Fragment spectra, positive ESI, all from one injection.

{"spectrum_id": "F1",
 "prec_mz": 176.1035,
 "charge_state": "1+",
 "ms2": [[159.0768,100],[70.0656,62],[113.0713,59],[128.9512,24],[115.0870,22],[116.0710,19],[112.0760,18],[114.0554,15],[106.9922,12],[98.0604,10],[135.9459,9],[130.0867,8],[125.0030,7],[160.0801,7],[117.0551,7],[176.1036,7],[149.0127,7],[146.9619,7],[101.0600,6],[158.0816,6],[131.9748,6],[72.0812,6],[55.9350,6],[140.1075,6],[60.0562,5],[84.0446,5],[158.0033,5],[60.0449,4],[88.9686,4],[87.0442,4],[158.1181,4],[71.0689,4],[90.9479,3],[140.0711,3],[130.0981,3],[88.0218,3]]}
C6H13N3O3, [M+H]+: Citrulline or an isomer (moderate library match). O=C(N)NCCCC(N)C(=O)O. (Organic acids and derivatives / Carboxylic acids and derivatives). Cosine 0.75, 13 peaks. Eluted at 17 s.
Assigned peaks: m/z 176.1036 C6H14N3O3+ (precursor) | m/z 159.0768 C6H11N2O3+ (NH3 lost) | m/z 130.0981 C5H12N3O+ (CH2O2 lost) | m/z 116.0710 C5H10NO2+ (CH4N2O lost) | m/z 115.0870 C5H11N2O+ (CH3NO2 lost) | m/z 114.0554 C5H8NO2+ (CH6N2O lost) | m/z 113.0713 C5H9N2O+ (CH5NO2 lost) | m/z 70.0656 C4H8N+ (C2H6N2O3 lost)

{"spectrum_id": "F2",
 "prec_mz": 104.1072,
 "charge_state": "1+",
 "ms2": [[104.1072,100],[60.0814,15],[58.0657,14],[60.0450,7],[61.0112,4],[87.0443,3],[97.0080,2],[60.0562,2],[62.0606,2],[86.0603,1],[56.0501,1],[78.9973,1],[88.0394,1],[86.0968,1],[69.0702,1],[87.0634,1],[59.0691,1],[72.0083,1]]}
[M]+ of C5H14NO: Choline, C[N+](C)(C)CCO. Class: Organonitrogen compounds. Eluted at 17 s.
Possible structures for C5H14NO [M]+ (probability): Choline, C[N+](C)(C)CCO, p=92% | other, p=8%
Assigned peaks: m/z 104.1072 C5H14NO+ (precursor) | m/z 86.0968 C5H12N+ (H2O lost) | m/z 69.0702 C5H9+ (H2O + NH3 lost) | m/z 62.0606 C2H8NO+ (C3H6 lost) | m/z 60.0814 C3H10N+ protonated trimethylamine | m/z 60.0450 C2H6NO+ (C3H8 lost) | m/z 58.0657 C3H8N+ dimethyliminium | m/z 56.0501 C3H6N+ (C2H8O lost)

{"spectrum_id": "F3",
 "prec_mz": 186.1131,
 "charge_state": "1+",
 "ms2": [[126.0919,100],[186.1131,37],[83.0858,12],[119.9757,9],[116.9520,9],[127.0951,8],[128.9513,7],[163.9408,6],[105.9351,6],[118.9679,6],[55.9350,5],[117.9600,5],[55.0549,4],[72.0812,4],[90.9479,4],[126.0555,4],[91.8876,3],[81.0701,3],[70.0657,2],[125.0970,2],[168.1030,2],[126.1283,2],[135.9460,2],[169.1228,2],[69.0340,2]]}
C9H16NO3+; most likely C9H15NO3 as [M+H]+. No structure assigned. Eluted at 155 s.
Assigned peaks: m/z 186.1131 C9H16NO3+ (precursor) | m/z 126.0919 C7H12NO+ (C2H4O2 lost) | m/z 83.0858 C6H11+ (C3H5NO3 lost) | m/z 72.0812 C4H10N+ (C5H6O3 lost) | m/z 55.0549 C4H7+ (C5H9NO3 lost)

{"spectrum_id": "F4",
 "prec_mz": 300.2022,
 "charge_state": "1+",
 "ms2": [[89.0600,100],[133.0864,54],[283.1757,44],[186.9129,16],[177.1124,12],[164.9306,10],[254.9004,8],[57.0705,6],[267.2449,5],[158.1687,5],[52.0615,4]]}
[M+NH4]+ of C12H26O7: Hexaethylene glycol, OCCOCCOCCOCCOCCOCCO. Class: Organooxygen compounds. Eluted at 109 s.
Possible structures for C12H26O7 [M+NH4]+ (probability): Hexaethylene glycol, OCCOCCOCCOCCOCCOCCO, p=96% | other, p=4%
Assigned peaks: m/z 283.1757 C12H27O7+ (NH3 lost) | m/z 133.0864 C6H13O3+ (C6H17NO4 lost) | m/z 89.0600 C4H9O2+ | m/z 57.0705 C4H9+

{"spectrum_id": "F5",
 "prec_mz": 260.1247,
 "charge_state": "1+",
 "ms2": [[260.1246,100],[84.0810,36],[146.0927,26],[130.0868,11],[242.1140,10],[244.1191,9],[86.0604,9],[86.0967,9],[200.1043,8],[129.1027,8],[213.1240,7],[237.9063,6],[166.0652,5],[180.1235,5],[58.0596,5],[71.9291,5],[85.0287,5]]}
C10H18N3O5+; most likely C10H17N3O5 as [M+H]+. No structure assigned. Class: Carboxylic acids and derivatives. Eluted at 18 s.
Assigned peaks: m/z 260.1246 C10H18N3O5+ (precursor) | m/z 242.1140 C10H16N3O4+ (H2O lost) | m/z 200.1043 C8H14N3O3+ (C2H4O2 lost) | m/z 146.0927 C5H12N3O2+ (C5H6O3 lost) | m/z 130.0868 C6H12NO2+ (C4H6N2O3 lost) | m/z 129.1027 C6H13N2O+ (C4H5NO4 lost) | m/z 86.0967 C5H12N+ (C5H6N2O5 lost) | m/z 86.0604 C4H8NO+ (C6H10N2O4 lost) | m/z 85.0287 C4H5O2+ (C6H13N3O3 lost) | m/z 84.0810 C5H10N+ (C5H8N2O5 lost)

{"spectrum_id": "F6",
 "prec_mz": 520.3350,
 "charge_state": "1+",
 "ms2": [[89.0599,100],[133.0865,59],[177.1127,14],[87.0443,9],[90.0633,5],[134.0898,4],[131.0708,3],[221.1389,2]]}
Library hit: undecaethylene glycol; C22H46O12; [M+NH4]+; OCCOCCOCCOCCOCCOCCOCCOCCOCCOCCOCCO. Class: Organic oxygen compounds > Organooxygen compounds. Eluted at 159 s.
Assigned peaks: m/z 221.1389 C10H21O5+ | m/z 177.1127 C8H17O4+ | m/z 133.0865 C6H13O3+ | m/z 131.0708 C6H11O3+ | m/z 89.0599 C4H9O2+ | m/z 87.0443 C4H7O2+

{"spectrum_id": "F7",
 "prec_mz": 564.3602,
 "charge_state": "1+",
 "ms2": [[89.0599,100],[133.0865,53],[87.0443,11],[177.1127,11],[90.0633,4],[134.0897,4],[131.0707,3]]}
dodecaethylene glycol, C24H50O13, [M+NH4]+, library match (level 2). SMILES C(COCCOCCOCCOCCOCCOCCOCCO)OCCOCCOCCOCCO. Class: Organic oxygen compounds > Organooxygen compounds. Eluted at 162 s.
Assigned peaks: m/z 177.1127 C8H17O4+ | m/z 133.0865 C6H13O3+ | m/z 131.0707 C6H11O3+ | m/z 89.0599 C4H9O2+ | m/z 87.0443 C4H7O2+

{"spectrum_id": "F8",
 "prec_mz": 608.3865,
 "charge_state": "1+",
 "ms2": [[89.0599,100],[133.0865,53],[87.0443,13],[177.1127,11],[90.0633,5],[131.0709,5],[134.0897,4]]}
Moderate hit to HO-PEG13-OH, OCCOCCOCCOCCOCCOCCOCCOCCOCCOCCOCCOCCOCCO; C26H54O14 as [M+NH4]+. The formula is firmer than the structure. Eluted at 166 s.
Assigned peaks: m/z 177.1127 C8H17O4+ | m/z 133.0865 C6H13O3+ | m/z 89.0599 C4H9O2+ | m/z 87.0443 C4H7O2+

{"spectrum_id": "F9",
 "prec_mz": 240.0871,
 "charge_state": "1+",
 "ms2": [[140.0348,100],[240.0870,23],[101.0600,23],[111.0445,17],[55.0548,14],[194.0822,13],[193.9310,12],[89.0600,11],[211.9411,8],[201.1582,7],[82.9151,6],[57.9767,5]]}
C11H14NO5+; most likely C11H13NO5 as [M+H]+. No structure assigned. Class: Pyridines and derivatives. Eluted at 22 s.
Assigned peaks: m/z 240.0870 C11H14NO5+ (precursor) | m/z 194.0822 C10H12NO3+ (CH2O2 lost) | m/z 140.0348 C6H6NO3+ (C5H8O2 lost) | m/z 111.0445 C6H7O2+ (C5H7NO3 lost) | m/z 101.0600 C5H9O2+ (C6H5NO3 lost) | m/z 89.0600 C4H9O2+ (C7H5NO3 lost) | m/z 55.0548 C4H7+ (C7H7NO5 lost)

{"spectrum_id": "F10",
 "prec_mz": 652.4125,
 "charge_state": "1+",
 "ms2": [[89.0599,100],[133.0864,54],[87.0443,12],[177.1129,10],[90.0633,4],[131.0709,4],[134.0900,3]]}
Formula C28H58O15, ion [M+NH4]+. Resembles HO-PEG14-OH (OCCOCCOCCOCCOCCOCCOCCOCCOCCOCCOCCOCCOCCOCCO) but not peak for peak; possibly an isomer. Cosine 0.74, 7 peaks. Eluted at 170 s.
Assigned peaks: m/z 177.1129 C8H17O4+ | m/z 133.0864 C6H13O3+ | m/z 131.0709 C6H11O3+ | m/z 89.0599 C4H9O2+ | m/z 87.0443 C4H7O2+

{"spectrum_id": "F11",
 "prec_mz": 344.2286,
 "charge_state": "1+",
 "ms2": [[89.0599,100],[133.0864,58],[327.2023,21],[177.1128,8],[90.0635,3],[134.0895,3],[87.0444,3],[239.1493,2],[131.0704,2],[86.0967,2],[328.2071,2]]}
[M+NH4]+ of C14H30O8: heptaethylene glycol, OCCOCCOCCOCCOCCOCCOCCO. Class: Organooxygen compounds. Eluted at 131 s.
Possible structures for C14H30O8 [M+NH4]+ (probability): heptaethylene glycol, OCCOCCOCCOCCOCCOCCOCCO, p=96% | other, p=4%
Assigned peaks: m/z 327.2023 C14H31O8+ (NH3 lost) | m/z 177.1128 C8H17O4+ (C6H17NO4 lost) | m/z 133.0864 C6H13O3+ | m/z 89.0599 C4H9O2+

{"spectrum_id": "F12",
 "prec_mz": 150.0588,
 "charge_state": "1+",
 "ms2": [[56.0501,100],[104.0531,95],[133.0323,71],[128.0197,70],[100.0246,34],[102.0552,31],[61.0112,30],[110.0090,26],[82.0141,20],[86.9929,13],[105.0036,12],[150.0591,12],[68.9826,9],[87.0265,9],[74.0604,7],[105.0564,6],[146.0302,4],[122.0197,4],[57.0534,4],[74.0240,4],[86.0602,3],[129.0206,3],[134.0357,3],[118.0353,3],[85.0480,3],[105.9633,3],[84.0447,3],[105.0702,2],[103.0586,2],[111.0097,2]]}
[M+H]+ of C5H11NO2S: Methionine, CSCCC(N)C(=O)O. Class: Carboxylic acids and derivatives. Eluted at 19 s.
Possible structures for C5H11NO2S [M+H]+ (probability): Methionine, CSCCC(N)C(=O)O, p=92% | other, p=8%
Assigned peaks: m/z 150.0591 C5H12NO2S+ (precursor) | m/z 133.0323 C5H9O2S+ (NH3 lost) | m/z 104.0531 C4H10NS+ (CH2O2 lost) | m/z 102.0552 C4H8NO2+ (CH4S lost) | m/z 87.0265 C4H7S+ (CH5NO2 lost) | m/z 74.0604 C3H8NO+ (C2H4OS lost) | m/z 61.0112 C2H5S+ (C3H7NO2 lost) | m/z 56.0501 C3H6N+ (C2H6O2S lost)

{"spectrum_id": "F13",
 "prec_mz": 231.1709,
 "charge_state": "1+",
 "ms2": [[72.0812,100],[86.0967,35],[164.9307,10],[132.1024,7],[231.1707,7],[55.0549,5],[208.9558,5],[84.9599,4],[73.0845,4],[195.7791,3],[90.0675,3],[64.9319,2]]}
C11H23N2O3+; most likely C11H22N2O3 as [M+H]+. No structure assigned. Class: Carboxylic acids and derivatives. Eluted at 51 s.
Possible structures for C11H22N2O3 [M+H]+ (probability): Valylleucine, CC(C)CC(NC(=O)C(N)C(C)C)C(=O)O, p=8% | ValylIsoleucine, CCC(C)C(NC(=O)C(N)C(C)C)C(=O)O, p=5% | other, p=87%
Assigned peaks: m/z 231.1707 C11H23N2O3+ (precursor) | m/z 132.1024 C6H14NO2+ (C5H9NO lost) | m/z 86.0967 C5H12N+ (C6H11NO3 lost) | m/z 72.0812 C4H10N+ (C7H13NO3 lost) | m/z 55.0549 C4H7+ (C7H16N2O3 lost)

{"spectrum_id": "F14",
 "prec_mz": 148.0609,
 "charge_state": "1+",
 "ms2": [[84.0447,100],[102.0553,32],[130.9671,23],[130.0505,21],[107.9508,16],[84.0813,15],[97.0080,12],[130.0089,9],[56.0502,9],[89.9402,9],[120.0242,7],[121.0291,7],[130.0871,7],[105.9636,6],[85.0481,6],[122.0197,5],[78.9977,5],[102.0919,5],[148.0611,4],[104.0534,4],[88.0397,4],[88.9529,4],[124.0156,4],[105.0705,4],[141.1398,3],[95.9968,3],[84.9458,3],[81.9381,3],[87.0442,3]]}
[M+H]+ of C5H9NO4: glutamic acid, NC(CCC(=O)O)C(=O)O. Class: Carboxylic acids and derivatives. Eluted at 24 s.
Possible structures for C5H9NO4 [M+H]+ (probability): glutamic acid, NC(CCC(=O)O)C(=O)O, p=94% | other, p=6%
Assigned peaks: m/z 148.0611 C5H10NO4+ (precursor) | m/z 130.0505 C5H8NO3+ (H2O lost) | m/z 102.0553 C4H8NO2+ (CH2O2 lost) | m/z 88.0397 C3H6NO2+ (C2H4O2 lost) | m/z 84.0447 C4H6NO+ (CH2O2 + H2O lost) | m/z 56.0502 C3H6N+ (C2H4O4 lost)

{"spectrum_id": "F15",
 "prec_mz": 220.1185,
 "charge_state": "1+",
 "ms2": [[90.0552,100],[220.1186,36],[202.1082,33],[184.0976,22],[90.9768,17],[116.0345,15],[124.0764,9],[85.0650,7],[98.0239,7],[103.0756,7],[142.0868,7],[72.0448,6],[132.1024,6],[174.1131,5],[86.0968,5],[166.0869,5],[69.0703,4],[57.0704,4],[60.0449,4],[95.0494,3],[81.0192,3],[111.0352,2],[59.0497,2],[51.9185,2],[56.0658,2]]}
[M+H]+ of pantothenic acid (C9H17NO5); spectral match. CC(C)(CO)C(O)C(=O)NCCC(=O)O. Class: Organic oxygen compounds > Organooxygen compounds. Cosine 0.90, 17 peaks. Eluted at 35 s.
Assigned peaks: m/z 220.1186 C9H18NO5+ (precursor) | m/z 202.1082 C9H16NO4+ (H2O lost) | m/z 184.0976 C9H14NO3+ (2 H2O lost) | m/z 174.1131 C8H16NO3+ (CH2O2 lost) | m/z 166.0869 C9H12NO2+ (3 H2O lost) | m/z 142.0868 C7H12NO2+ (C2H6O3 lost) | m/z 124.0764 C7H10NO+ (C2H8O4 lost) | m/z 116.0345 C4H6NO3+ (C5H12O2 lost) | m/z 103.0756 C5H11O2+ (C4H7NO3 lost) | m/z 98.0239 C4H4NO2+ (C5H14O3 lost) | m/z 95.0494 C6H7O+ (C3H11NO4 lost) | m/z 90.0552 C3H8NO2+ (C6H10O3 lost) | m/z 86.0968 C5H12N+ (C4H6O5 lost) | m/z 85.0650 C5H9O+ (C4H9NO4 lost) | m/z 72.0448 C3H6NO+ (C6H12O4 lost) | m/z 69.0703 C5H9+ (C4H9NO5 lost) | m/z 59.0497 C3H7O+ (C6H11NO4 lost) | m/z 57.0704 C4H9+ (C5H9NO5 lost)

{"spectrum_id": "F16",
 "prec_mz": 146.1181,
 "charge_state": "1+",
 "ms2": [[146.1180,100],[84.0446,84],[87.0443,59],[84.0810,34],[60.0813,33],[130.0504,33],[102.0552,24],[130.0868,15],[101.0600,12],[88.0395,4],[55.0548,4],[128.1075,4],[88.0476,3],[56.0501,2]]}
Composition C7H16NO2+; not identified further. Eluted at 15 s.
Assigned peaks: m/z 146.1180 C7H16NO2+ (precursor) | m/z 130.0868 C6H12NO2+ (CH4 lost) | m/z 128.1075 C7H14NO+ (H2O lost) | m/z 102.0552 C4H8NO2+ (C3H8 lost) | m/z 101.0600 C5H9O2+ (C2H7N lost) | m/z 88.0395 C3H6NO2+ (C4H10 lost) | m/z 87.0443 C4H7O2+ (C3H9N lost) | m/z 84.0810 C5H10N+ (C2H6O2 lost) | m/z 84.0446 C4H6NO+ (C3H10O lost) | m/z 60.0813 C3H10N+ (C4H6O2 lost) | m/z 55.0548 C4H7+ (C3H9NO2 lost)

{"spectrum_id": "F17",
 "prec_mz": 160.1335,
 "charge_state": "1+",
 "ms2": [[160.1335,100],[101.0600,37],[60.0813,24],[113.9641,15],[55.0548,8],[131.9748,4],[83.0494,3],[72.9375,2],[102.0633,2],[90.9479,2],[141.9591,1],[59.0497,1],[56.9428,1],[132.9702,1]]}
Composition C8H18NO2+; not identified further. Eluted at 18 s.
Assigned peaks: m/z 160.1335 C8H18NO2+ (precursor) | m/z 101.0600 C5H9O2+ (C3H9N lost) | m/z 83.0494 C5H7O+ (C3H11NO lost) | m/z 60.0813 C3H10N+ (C5H8O2 lost) | m/z 55.0548 C4H7+ (C4H11NO2 lost)

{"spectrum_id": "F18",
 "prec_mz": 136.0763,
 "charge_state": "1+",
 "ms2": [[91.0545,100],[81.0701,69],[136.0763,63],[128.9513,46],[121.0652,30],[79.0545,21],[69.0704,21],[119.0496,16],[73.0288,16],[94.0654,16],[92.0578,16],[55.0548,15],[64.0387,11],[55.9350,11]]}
Composition C8H10NO+; not identified further. Possibly formed in the source. Eluted at 22 s.
Assigned peaks: m/z 136.0763 C8H10NO+ (precursor) | m/z 119.0496 C8H7O+ (NH3 lost) | m/z 94.0654 C6H8N+ (C2H2O lost) | m/z 91.0545 C7H7+ (CH3NO lost) | m/z 81.0701 C6H9+ (C2HNO lost) | m/z 79.0545 C6H7+ (C2H3NO lost) | m/z 69.0704 C5H9+ (C3HNO lost) | m/z 55.0548 C4H7+ (C4H3NO lost)

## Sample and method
Mass spectrometer: Q Exactive
Sample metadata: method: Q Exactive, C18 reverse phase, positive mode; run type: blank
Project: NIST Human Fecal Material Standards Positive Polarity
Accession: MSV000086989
